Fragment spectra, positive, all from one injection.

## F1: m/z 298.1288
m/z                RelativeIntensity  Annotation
87.031             416
91.054             922                C7H7+
103.054            948                C8H7+ (loss of C6H13NO6)
105.070            919                C8H9+ (loss of C6H11NO6)
107.048            414                C7H7O+ (loss of C7H13NO5)
117.068            373
120.081            2908               C8H10N+ (loss of C6H10O6)
129.069            405                C10H9+ (loss of C4H11NO6)
130.065            2239               C9H8N+ (loss of C5H12O6)
131.058            1864
132.081            2949               C9H10N+ (loss of C5H10O6)
133.082            409
134.096            657                C9H12N+ (loss of C5H8O6)
144.080            2169               C10H10N+ (loss of C4H10O6)
156.080            2032               C11H10N+ (loss of C3H10O6)
162.091            1548               C10H12NO+ (loss of C4H8O5)
170.095            697
172.076            377
174.092            590                C11H12NO+ (loss of C3H8O5)
198.092            1533               C13H12NO+ (loss of CH8O5)
216.101            2284               C13H14NO2+ (loss of CH6O4)
220.095            352
234.112            10000              C13H16NO3+ (loss of CH2O2 + H2O)
235.115            1770
244.097            447                C14H14NO3+ (loss of 3 H2O)
262.107            3379               C14H16NO4+ (loss of 2 H2O)
263.111            497
280.117            1133               C14H18NO5+ (loss of H2O)
C14H20NO6+; most likely C14H19NO6 as [M+H]+. No structure assigned. Class: Carboxylic acids and derivatives. RT 0.5 min.
Candidates for C14H19NO6 [M+H]+, with the chance of each: O=C(O)C(Cc1ccccc1)NCC1(O)OCC(O)C1O (0.28); O=CC(NC(Cc1ccccc1)C(=O)O)C(O)C(O)CO (in silico) (0.05); O=C(O)C(Cc1ccccc1)N=CC(O)C(O)C(O)CO (in silico) (0.03); something else (0.64)

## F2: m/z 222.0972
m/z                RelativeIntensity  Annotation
84.044             1155               C4H6NO+ (loss of C4H10O5)
87.033             1281
88.040             652                C3H6NO2+ (loss of C5H10O4)
96.044             3640               C5H6NO+ (loss of C3H10O5)
97.032             638
98.060             2189               C5H8NO+ (loss of C3H8O5)
100.045            844
103.055            1039
108.044            1049               C6H6NO+ (loss of C2H10O5)
114.059            1039
122.058            632
126.055            5864               C6H8NO2+ (loss of C2H8O4)
127.039            703                C6H7O3+ (loss of C2H9NO3)
131.056            1029
138.054            10000              C7H8NO2+ (loss of CH8O4)
139.059            954
140.071            3679               C7H10NO2+ (loss of CH6O4)
143.043            673
143.076            864
144.064            6016               C6H10NO3+ (loss of C2H6O3)
145.064            1395
150.057            683
158.081            4087               C7H12NO3+ (loss of CH2O2 + H2O)
159.083            1104
161.060            2203
163.082            663
176.071            1687
178.088            2310
Ion formula C8H16NO6+; adduct and structure open. Class: Organooxygen compounds. RT 0.3 min.
Candidates for C8H15NO6 [M+H]+, with the chance of each: N-acetylglucosamine, CC(=O)NC1C(O)OC(CO)C(O)C1O (0.28); N-Acetyl-D-Mannosamine, CC(=O)NC(C=O)C(O)C(O)C(O)CO (0.23); C=C(O)NC1C(O)OC(CO)C(O)C1O (0.05); CC(=O)NC1C(O)C(O)OC(CO)C1O (0.05); something else (0.39)

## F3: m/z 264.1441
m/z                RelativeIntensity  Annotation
86.096             1711               C5H12N+ (loss of C6H10O6)
87.031             641
98.095             541                C6H12N+ (loss of C5H10O6)
114.054            412
126.054            350                C6H8NO2+ (loss of C5H14O4)
128.107            831                C7H14NO+ (loss of C4H8O5)
131.058            1610
132.102            1809               C6H14NO2+ (loss of C5H8O4)
144.066            356
182.117            2593               C10H16NO2+ (loss of CH6O4)
200.128            10000              C10H18NO3+ (loss of CH2O2 + H2O)
201.132            1216
218.139            460                C10H20NO4+ (loss of CH2O2)
228.123            1566               C11H18NO4+ (loss of 2 H2O)
246.135            354
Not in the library, but it fragments like a known compound (CC(C)(C)C(N)C(=O)OCC(=O)C(O)C(O)C(O)CO) offset by -30.0106 = -CH2O. So [M+H]+ of C11H21NO6. The link is tentative. RT 0.4 min.

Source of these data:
Organism or sample type: Mus musculus
Mass spectrometer: impact
Sample metadata: method: C18 RP-UHPLC, Bruker Maxis Impact, positive ESI; material: caecum tissue; health: healthy; extract: methanol-water (1:1)
Title: SEED Grants - Intestinal FXR agonism protects against colon cancer via secondary metabolites communication
